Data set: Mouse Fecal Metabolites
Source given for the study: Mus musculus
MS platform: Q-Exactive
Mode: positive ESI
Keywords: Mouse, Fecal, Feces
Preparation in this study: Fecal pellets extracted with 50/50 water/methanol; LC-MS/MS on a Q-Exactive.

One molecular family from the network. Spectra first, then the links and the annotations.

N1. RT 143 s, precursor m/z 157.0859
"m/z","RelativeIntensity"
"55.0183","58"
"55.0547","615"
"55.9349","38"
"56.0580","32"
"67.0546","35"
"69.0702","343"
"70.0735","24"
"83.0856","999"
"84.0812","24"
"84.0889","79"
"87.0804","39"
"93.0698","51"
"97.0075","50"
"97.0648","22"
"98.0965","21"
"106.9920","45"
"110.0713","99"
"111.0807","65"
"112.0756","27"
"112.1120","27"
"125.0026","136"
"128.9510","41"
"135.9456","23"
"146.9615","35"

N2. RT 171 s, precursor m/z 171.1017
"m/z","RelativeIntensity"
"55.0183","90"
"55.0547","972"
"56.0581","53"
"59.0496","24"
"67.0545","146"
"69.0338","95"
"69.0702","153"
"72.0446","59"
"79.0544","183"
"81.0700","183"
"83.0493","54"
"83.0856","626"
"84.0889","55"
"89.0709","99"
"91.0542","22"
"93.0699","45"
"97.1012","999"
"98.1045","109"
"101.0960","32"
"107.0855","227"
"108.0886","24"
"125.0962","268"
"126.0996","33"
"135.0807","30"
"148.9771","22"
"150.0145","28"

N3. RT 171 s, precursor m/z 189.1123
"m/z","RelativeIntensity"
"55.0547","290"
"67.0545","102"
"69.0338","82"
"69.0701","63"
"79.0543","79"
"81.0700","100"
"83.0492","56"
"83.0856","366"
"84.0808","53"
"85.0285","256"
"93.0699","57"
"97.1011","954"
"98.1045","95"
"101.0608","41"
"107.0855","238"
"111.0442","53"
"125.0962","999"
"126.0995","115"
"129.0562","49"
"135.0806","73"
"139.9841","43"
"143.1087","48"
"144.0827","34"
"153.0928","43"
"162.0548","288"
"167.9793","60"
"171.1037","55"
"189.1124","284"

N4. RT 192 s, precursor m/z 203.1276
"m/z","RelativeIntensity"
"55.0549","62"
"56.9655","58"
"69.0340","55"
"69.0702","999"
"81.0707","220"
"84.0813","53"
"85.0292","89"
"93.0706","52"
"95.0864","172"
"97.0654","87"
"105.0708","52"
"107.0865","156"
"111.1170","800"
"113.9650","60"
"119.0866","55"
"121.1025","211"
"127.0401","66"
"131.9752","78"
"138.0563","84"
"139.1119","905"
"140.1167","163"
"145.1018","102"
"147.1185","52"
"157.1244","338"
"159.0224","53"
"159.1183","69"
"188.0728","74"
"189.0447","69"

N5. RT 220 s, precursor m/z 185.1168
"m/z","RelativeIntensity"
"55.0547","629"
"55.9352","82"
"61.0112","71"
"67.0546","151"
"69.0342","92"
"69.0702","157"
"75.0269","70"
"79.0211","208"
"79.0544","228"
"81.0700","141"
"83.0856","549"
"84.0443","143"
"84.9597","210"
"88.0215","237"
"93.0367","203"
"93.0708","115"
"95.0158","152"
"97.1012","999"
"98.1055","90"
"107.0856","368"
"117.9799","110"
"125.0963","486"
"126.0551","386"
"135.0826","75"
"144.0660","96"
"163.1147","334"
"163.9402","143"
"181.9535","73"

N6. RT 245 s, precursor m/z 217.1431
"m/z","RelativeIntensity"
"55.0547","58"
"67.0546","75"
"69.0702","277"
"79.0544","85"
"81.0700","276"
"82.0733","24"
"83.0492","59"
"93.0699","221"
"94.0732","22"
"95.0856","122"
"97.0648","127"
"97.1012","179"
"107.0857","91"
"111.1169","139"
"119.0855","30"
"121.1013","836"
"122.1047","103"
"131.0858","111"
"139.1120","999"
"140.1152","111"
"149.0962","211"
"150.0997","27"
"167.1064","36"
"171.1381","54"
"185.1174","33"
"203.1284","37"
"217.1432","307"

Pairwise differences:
N6 - N4: 14.0155 (+CH2)
N4 - N3: 14.0153 (+CH2)
N3 - N2: 18.0106 (+H2O)
N2 - N1: 14.0157 (+CH2)
N5 - N2: 14.0151 (+CH2)

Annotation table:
N6: Putatively 10-Methoxy-10-oxodecanoic acid (C11H20O4, [M+H]+): COC(=O)CCCCCCCCC(=O)O In shorthand, FA 10:1;O2 methyl ester.
N4: Likely formula C10H18O4 ([M+H]+, ion C10H19O4+).
N3: Likely formula C9H16O4 ([M+H]+, ion C9H17O4+).
N2: Composition C9H15O3+; not identified further.
N1: Composition C8H13O3+; not identified further.
N5: Composition C10H17O3+; not identified further.
